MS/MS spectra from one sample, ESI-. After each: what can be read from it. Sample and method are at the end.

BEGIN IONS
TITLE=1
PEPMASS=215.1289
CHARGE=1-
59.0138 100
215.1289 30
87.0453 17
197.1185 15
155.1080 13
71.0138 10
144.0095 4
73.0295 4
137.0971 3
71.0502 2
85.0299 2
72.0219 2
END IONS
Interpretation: Composition C11H19O4-; not identified further. Energy setting: 27.5.
Assigned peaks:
215.1289 = precursor
197.1185 = C11H17O3- (loss of H2O)
155.1080 = C9H15O2- (loss of C2H4O2)
87.0453 = C4H7O2-
71.0138 = C3H3O2-
59.0138 = C2H3O2-

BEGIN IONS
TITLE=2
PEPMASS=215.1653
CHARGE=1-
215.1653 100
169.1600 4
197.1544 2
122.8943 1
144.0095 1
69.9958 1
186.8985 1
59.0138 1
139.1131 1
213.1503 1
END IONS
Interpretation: Composition C12H23O3-; not identified further. Energy setting: 27.5.
Assigned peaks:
215.1653 = precursor
197.1544 = C12H21O2- (loss of H2O)
169.1600 = C11H21O- (loss of CH2O2)
139.1131 = C9H15O- (loss of C3H8O2)
59.0138 = C2H3O2-

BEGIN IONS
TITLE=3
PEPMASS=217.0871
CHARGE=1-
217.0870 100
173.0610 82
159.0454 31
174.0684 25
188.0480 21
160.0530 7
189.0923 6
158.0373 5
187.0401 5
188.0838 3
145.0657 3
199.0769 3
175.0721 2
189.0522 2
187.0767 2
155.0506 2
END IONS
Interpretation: Ion C13H13O3-, likely [M-H]- of C13H14O3; structure open. Energy setting: 27.5.
Assigned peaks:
217.0870 = precursor
189.0923 = C12H13O2- (loss of CO)
188.0480 = C11H8O3-•
187.0401 = C11H7O3- (loss of C2H6)
174.0684 = C11H10O2-•
173.0610 = C11H9O2- (loss of C2H4O)
159.0454 = C10H7O2- (loss of C3H6O)

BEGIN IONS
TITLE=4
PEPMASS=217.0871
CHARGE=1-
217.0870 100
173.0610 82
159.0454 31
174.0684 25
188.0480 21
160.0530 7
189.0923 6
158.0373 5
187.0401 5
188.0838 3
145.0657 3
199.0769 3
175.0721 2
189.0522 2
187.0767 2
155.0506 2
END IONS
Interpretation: Ion C13H13O3-, likely [M-H]- of C13H14O3; structure open. Energy setting: 27.5.
Assigned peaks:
217.0870 = precursor
189.0923 = C12H13O2- (loss of CO)
188.0480 = C11H8O3-•
187.0401 = C11H7O3- (loss of C2H6)
174.0684 = C11H10O2-•
173.0610 = C11H9O2- (loss of C2H4O)
159.0454 = C10H7O2- (loss of C3H6O)

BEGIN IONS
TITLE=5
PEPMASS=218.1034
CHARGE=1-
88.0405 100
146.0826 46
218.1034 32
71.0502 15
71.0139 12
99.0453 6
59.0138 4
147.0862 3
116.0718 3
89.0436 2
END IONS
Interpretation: Neutral formula C9H17NO5 ([M-H]-); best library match pantothenic acid, SMILES CC(C)(CO)C(O)C(=O)NCCC(=O)O. A positional isomer or stereoisomer could give the same spectrum. Class: Organic oxygen compounds / Organooxygen compounds. Energy setting: 27.5.
Assigned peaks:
218.1034 = precursor
146.0826 = C6H12NO3- (loss of C3H4O2)
116.0718 = C5H10NO2-
99.0453 = C5H7O2-
88.0405 = C3H6NO2-
71.0502 = C4H7O-
71.0139 = C3H3O2-
59.0138 = C2H3O2- acetate or sugar cross-ring ion

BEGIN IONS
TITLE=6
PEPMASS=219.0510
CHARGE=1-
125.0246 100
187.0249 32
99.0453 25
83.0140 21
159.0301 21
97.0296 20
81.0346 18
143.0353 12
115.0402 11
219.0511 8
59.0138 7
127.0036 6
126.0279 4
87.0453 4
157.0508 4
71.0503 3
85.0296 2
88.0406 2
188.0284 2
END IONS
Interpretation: Composition C8H11O7-; not identified further. Likely class: Carboxylic acids and derivatives. Energy setting: 27.5.
Assigned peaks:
219.0511 = precursor
187.0249 = C7H7O6- (loss of CH4O)
159.0301 = C6H7O5- (loss of C2H4O2)
143.0353 = C6H7O4- (loss of C2H4O3)
127.0036 = C5H3O4- (loss of C3H8O3)
125.0246 = C6H5O3- (loss of C2H6O4)
115.0402 = C5H7O3-
99.0453 = C5H7O2-
97.0296 = C5H5O2-
87.0453 = C4H7O2-
83.0140 = C4H3O2-
81.0346 = C5H5O-
59.0138 = C2H3O2-

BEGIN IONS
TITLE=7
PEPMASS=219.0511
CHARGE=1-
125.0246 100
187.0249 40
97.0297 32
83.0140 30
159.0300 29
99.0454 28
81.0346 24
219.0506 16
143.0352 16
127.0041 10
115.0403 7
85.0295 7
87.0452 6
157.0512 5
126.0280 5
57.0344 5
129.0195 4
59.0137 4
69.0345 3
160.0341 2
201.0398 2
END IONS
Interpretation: Composition C8H11O7-; not identified further. Likely class: Carboxylic acids and derivatives. Energy setting: 27.5.
Assigned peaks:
219.0506 = precursor
187.0249 = C7H7O6- (loss of CH4O)
159.0300 = C6H7O5- (loss of C2H4O2)
157.0512 = C7H9O4- (loss of CH2O3)
143.0352 = C6H7O4- (loss of C2H4O3)
129.0195 = C5H5O4- (loss of C3H6O3)
127.0041 = C5H3O4- (loss of C3H8O3)
125.0246 = C6H5O3- (loss of C2H6O4)
115.0403 = C5H7O3-
99.0454 = C5H7O2-
97.0297 = C5H5O2-
87.0452 = C4H7O2-
85.0295 = C4H5O2-
83.0140 = C4H3O2-
81.0346 = C5H5O-
57.0344 = C3H5O-

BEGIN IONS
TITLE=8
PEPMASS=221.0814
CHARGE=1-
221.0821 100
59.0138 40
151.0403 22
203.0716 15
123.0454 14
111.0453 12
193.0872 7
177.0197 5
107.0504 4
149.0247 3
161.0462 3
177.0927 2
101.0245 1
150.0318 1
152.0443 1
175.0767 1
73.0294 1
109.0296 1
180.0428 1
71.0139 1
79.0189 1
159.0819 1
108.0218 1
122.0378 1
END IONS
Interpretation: Composition C12H13O4-; not identified further. Energy setting: 27.5.
Assigned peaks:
221.0821 = precursor
203.0716 = C12H11O3- (loss of H2O)
193.0872 = C11H13O3- (loss of CO)
177.0927 = C11H13O2- (loss of CO2)
177.0197 = C9H5O4- (loss of C3H8)
151.0403 = C8H7O3- (loss of C4H6O)
149.0247 = C8H5O3- (loss of C4H8O)
123.0454 = C7H7O2- (loss of C5H6O2)
111.0453 = C6H7O2-
107.0504 = C7H7O-
59.0138 = C2H3O2-

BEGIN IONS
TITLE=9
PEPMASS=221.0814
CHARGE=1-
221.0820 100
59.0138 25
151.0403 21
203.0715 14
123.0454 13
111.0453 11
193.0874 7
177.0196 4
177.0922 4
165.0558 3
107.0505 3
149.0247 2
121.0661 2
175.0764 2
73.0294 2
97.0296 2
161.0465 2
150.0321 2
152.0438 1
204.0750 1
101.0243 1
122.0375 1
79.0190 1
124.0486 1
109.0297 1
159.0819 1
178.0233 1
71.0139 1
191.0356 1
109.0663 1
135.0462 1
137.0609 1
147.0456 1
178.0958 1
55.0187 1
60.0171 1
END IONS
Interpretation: Composition C12H13O4-; not identified further. Energy setting: 27.5.
Assigned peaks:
221.0820 = precursor
203.0715 = C12H11O3- (loss of H2O)
193.0874 = C11H13O3- (loss of CO)
177.0922 = C11H13O2- (loss of CO2)
177.0196 = C9H5O4- (loss of C3H8)
175.0764 = C11H11O2- (loss of CH2O2)
165.0558 = C9H9O3- (loss of C3H4O)
151.0403 = C8H7O3- (loss of C4H6O)
149.0247 = C8H5O3- (loss of C4H8O)
123.0454 = C7H7O2- (loss of C5H6O2)
121.0661 = C8H9O-
111.0453 = C6H7O2-
107.0505 = C7H7O-
101.0243 = C4H5O3-
97.0296 = C5H5O2-
73.0294 = C3H5O2-
59.0138 = C2H3O2-

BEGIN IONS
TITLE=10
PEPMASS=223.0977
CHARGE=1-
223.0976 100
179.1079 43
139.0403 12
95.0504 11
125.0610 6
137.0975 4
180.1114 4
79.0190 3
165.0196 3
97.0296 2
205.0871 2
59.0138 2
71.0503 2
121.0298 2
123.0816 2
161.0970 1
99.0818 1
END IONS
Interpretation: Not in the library, but it fragments like phlorisovalerophenone (CC(C)CC(=O)c1c(O)cc(O)cc1O) offset by +14.0157 = +CH2. Likely C12H16O4, observed as [M-H]-. Reads as one more CH2 (methylated form or homolog). The formula is firmer than the structure. Energy setting: 27.5.
Assigned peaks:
223.0976 = precursor
205.0871 = C12H13O3- (loss of H2O)
179.1079 = C11H15O2- (loss of CO2)
165.0196 = C8H5O4- (loss of C4H10)
161.0970 = C11H13O- (loss of CH2O3)
139.0403 = C7H7O3- (loss of C5H8O)
137.0975 = C9H13O- (loss of C3H2O3)
125.0610 = C7H9O2- (loss of C5H6O2)
123.0816 = C8H11O-
121.0298 = C7H5O2-
99.0818 = C6H11O-
97.0296 = C5H5O2-
95.0504 = C6H7O-
79.0190 = C5H3O-
71.0503 = C4H7O-
59.0138 = C2H3O2-

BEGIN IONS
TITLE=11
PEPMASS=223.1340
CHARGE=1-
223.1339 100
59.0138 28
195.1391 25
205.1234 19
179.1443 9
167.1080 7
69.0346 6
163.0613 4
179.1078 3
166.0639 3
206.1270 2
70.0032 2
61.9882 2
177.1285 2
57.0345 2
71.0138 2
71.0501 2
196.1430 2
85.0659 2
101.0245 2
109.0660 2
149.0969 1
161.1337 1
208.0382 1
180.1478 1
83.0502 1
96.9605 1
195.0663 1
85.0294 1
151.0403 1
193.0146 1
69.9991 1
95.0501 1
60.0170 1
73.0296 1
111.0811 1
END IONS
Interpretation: Composition C13H19O3-; not identified further. Likely class: Fatty Acyls. Energy setting: 27.5.
Assigned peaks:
223.1339 = precursor
205.1234 = C13H17O2- (loss of H2O)
195.1391 = C12H19O2- (loss of CO)
179.1443 = C12H19O- (loss of CO2)
179.1078 = C11H15O2- (loss of C2H4O)
177.1285 = C12H17O- (loss of CH2O2)
167.1080 = C10H15O2- (loss of C3H4O)
161.1337 = C12H17- (loss of CH2O3)
149.0969 = C10H13O- (loss of C3H6O2)
109.0660 = C7H9O-
101.0245 = C4H5O3-
85.0659 = C5H9O-
83.0502 = C5H7O-
71.0501 = C4H7O-
71.0138 = C3H3O2-
69.0346 = C4H5O-
59.0138 = C2H3O2-
57.0345 = C3H5O-

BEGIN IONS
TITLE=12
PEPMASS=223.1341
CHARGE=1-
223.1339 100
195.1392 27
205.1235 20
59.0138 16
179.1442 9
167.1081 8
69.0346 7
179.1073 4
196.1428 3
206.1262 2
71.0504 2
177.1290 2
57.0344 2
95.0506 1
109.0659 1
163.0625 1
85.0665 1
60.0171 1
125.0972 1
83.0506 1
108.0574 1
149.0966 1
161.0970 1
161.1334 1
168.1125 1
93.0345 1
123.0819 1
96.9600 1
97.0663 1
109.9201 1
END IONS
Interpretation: Composition C13H19O3-; not identified further. Likely class: Fatty Acyls. Energy setting: 27.5.
Assigned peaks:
223.1339 = precursor
205.1235 = C13H17O2- (loss of H2O)
195.1392 = C12H19O2- (loss of CO)
179.1442 = C12H19O- (loss of CO2)
179.1073 = C11H15O2- (loss of C2H4O)
177.1290 = C12H17O- (loss of CH2O2)
167.1081 = C10H15O2- (loss of C3H4O)
109.0659 = C7H9O-
95.0506 = C6H7O-
85.0665 = C5H9O-
71.0504 = C4H7O-
69.0346 = C4H5O-
59.0138 = C2H3O2-
57.0344 = C3H5O-

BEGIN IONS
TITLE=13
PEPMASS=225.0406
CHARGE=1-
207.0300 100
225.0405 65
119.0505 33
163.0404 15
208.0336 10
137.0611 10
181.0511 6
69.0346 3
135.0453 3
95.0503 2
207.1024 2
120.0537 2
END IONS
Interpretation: Ion C10H9O6-, likely [M-H]- of C10H10O6; structure open. Energy setting: 27.5.
Assigned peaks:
225.0405 = precursor
207.0300 = C10H7O5- (loss of H2O)
181.0511 = C9H9O4- (loss of CO2)
163.0404 = C9H7O3- (loss of CH2O3)
137.0611 = C8H9O2- (loss of C2O4)
119.0505 = C8H7O-
Chance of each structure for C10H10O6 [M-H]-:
5-(2-carboxyethyl)-2,4-dihydroxybenzoic acid, O=C(O)CCc1cc(C(=O)O)c(O)cc1O (0.12)
O=C(O)CCc1cc(O)cc(O)c1C(=O)O (in silico) (0.06)
5-(1-carboxyethyl)-2,4-dihydroxybenzoic acid, CC(C(=O)O)c1cc(C(=O)O)c(O)cc1O (0.05)
4,6-dihydroxy-2,5-dimethylbenzene-1,3-dicarboxylic acid, Cc1c(O)c(C(=O)O)c(C)c(C(=O)O)c1O (0.04)
CCc1cc(O)c(C(=O)O)c(O)c1C(=O)O (in silico) (0.03)
not listed (0.70)

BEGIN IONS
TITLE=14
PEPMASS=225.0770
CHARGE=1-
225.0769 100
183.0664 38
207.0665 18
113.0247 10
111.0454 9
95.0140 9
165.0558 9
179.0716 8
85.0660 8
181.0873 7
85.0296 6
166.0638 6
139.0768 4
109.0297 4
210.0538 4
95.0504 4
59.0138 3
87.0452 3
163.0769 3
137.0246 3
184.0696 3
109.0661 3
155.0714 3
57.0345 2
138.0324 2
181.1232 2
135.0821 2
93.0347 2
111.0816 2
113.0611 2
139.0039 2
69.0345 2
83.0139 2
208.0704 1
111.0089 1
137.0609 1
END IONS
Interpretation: Composition C11H13O5-; not identified further. Energy setting: 27.5.
Assigned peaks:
225.0769 = precursor
207.0665 = C11H11O4- (loss of H2O)
183.0664 = C9H11O4- (loss of C2H2O)
181.0873 = C10H13O3- (loss of CO2)
179.0716 = C10H11O3- (loss of CH2O2)
166.0638 = C9H10O3-•
165.0558 = C9H9O3- (loss of C2H4O2)
163.0769 = C10H11O2- (loss of CH2O3)
155.0714 = C8H11O3- (loss of C3H2O2)
139.0768 = C8H11O2- (loss of C3H2O3)
137.0246 = C7H5O3- (loss of C4H8O2)
135.0821 = C9H11O- (loss of C2H2O4)
113.0611 = C6H9O2-
113.0247 = C5H5O3-
111.0816 = C7H11O-
111.0454 = C6H7O2-
109.0661 = C7H9O-
109.0297 = C6H5O2-
95.0504 = C6H7O-
95.0140 = C5H3O2-
93.0347 = C6H5O-
87.0452 = C4H7O2-
85.0660 = C5H9O-
85.0296 = C4H5O2-
83.0139 = C4H3O2-
69.0345 = C4H5O-
59.0138 = C2H3O2-
57.0345 = C3H5O-

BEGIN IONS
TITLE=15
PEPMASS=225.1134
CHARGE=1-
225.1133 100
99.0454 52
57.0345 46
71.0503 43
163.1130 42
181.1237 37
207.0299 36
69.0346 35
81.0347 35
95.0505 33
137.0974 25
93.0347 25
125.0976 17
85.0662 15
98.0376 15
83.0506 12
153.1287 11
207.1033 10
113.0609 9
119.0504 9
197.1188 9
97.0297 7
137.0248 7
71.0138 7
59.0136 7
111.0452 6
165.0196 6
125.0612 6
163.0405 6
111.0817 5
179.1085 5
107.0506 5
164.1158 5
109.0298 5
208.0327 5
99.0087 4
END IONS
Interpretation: Composition C12H17O4-; not identified further. Energy setting: 27.5.
Assigned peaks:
225.1133 = precursor
207.1033 = C12H15O3- (loss of H2O)
197.1188 = C11H17O3- (loss of CO)
181.1237 = C11H17O2- (loss of CO2)
179.1085 = C11H15O2- (loss of CH2O2)
163.1130 = C11H15O- (loss of CH2O3)
163.0405 = C9H7O3- (loss of C3H10O)
153.1287 = C10H17O- (loss of C2O3)
137.0974 = C9H13O- (loss of C3H4O3)
137.0248 = C7H5O3- (loss of C5H12O)
125.0976 = C8H13O-
125.0612 = C7H9O2-
119.0504 = C8H7O-
113.0609 = C6H9O2-
111.0817 = C7H11O-
111.0452 = C6H7O2-
109.0298 = C6H5O2-
107.0506 = C7H7O-
99.0454 = C5H7O2-
99.0087 = C4H3O3-
97.0297 = C5H5O2-
95.0505 = C6H7O-
93.0347 = C6H5O-
85.0662 = C5H9O-
83.0506 = C5H7O-
81.0347 = C5H5O-
71.0503 = C4H7O-
71.0138 = C3H3O2-
69.0346 = C4H5O-
59.0136 = C2H3O2-
57.0345 = C3H5O-

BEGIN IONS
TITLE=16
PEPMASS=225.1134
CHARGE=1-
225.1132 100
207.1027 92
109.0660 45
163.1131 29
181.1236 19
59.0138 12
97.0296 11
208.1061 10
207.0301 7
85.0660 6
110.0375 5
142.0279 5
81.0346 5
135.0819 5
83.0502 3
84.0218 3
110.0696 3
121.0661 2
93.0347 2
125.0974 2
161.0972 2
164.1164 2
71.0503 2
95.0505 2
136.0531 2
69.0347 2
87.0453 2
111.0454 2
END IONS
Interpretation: Composition C12H17O4-; not identified further. Energy setting: 27.5.
Assigned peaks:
225.1132 = precursor
207.1027 = C12H15O3- (loss of H2O)
181.1236 = C11H17O2- (loss of CO2)
163.1131 = C11H15O- (loss of CH2O3)
135.0819 = C9H11O- (loss of C3H6O3)
109.0660 = C7H9O-
97.0296 = C5H5O2-
85.0660 = C5H9O-
81.0346 = C5H5O-
59.0138 = C2H3O2-

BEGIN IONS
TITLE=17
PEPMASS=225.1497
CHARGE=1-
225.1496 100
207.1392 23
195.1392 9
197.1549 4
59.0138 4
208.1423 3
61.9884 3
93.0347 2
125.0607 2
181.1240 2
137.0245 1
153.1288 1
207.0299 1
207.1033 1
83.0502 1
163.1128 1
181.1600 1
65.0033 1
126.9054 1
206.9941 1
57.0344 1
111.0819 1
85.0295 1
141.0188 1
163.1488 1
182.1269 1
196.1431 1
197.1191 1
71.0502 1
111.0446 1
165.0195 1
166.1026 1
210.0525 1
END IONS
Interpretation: Composition C13H21O3-; not identified further. Energy setting: 27.5.
Assigned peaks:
225.1496 = precursor
207.1392 = C13H19O2- (loss of H2O)
197.1549 = C12H21O2- (loss of CO)
195.1392 = C12H19O2- (loss of CH2O)
181.1600 = C12H21O- (loss of CO2)
181.1240 = C11H17O2- (loss of C2H4O)
163.1128 = C11H15O- (loss of C2H6O2)
153.1288 = C10H17O- (loss of C3H4O2)
125.0607 = C7H9O2-
93.0347 = C6H5O-
83.0502 = C5H7O-
59.0138 = C2H3O2-

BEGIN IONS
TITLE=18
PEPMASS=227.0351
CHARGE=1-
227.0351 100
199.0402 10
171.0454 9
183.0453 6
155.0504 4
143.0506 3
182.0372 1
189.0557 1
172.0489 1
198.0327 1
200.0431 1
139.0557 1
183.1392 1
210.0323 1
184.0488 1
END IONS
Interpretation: Ion C13H7O4-, likely [M-H]- of C13H8O4; structure open. Energy setting: 27.5.
Assigned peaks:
227.0351 = precursor
199.0402 = C12H7O3- (loss of CO)
183.0453 = C12H7O2- (loss of CO2)
171.0454 = C11H7O2- (loss of C2O2)
155.0504 = C11H7O- (loss of C2O3)
143.0506 = C10H7O- (loss of C3O3)
139.0557 = C11H7- (loss of C2O4)
Chance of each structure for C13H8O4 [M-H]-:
4,8-dihydroxybenzo[c]chromen-6-one, O=c1oc2c(O)cccc2c2ccc(O)cc12 (0.05)
4,9-dihydroxybenzo[c]chromen-6-one, O=c1oc2c(O)cccc2c2cc(O)ccc12 (0.05)
Urolithin, O=c1oc2cc(O)ccc2c2ccc(O)cc12 (0.05)
1,7-dihydroxyxanthen-9-one, O=c1c2cc(O)ccc2oc2cccc(O)c12 (0.04)
not listed (0.81)

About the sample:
Organism listed for the study: Hypericum longistylum
Instrument: Q Exactive
Title: Reference metabolome of Hypericum longistylum, several tissues, redundant spectra removed
